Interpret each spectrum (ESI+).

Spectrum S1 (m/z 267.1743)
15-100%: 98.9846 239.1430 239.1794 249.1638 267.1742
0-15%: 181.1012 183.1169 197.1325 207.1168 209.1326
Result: The ion is C19H23O+. Estimated probability 0.99. tR 35.8 min.

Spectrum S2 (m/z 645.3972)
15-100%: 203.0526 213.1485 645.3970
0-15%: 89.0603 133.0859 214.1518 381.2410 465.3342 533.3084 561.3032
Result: Likely formula C35H58O9 ([M+Na]+, ion C35H58NaO9+). Estimated probability 0.98. tR 35.8 min.

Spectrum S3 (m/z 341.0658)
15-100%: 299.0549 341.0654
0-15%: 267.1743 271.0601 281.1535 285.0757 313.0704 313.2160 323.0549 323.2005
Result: The ion is C18H13O7+. Estimated probability 0.97. tR 35.8 min.

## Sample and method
Source: Aspergillus nidulans
Instrument: Q Exactive
Preparation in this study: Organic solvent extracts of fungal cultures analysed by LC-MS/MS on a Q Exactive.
Strain: FGSC A4
Genotype: wild type
Extract: organic solvent extract
Project: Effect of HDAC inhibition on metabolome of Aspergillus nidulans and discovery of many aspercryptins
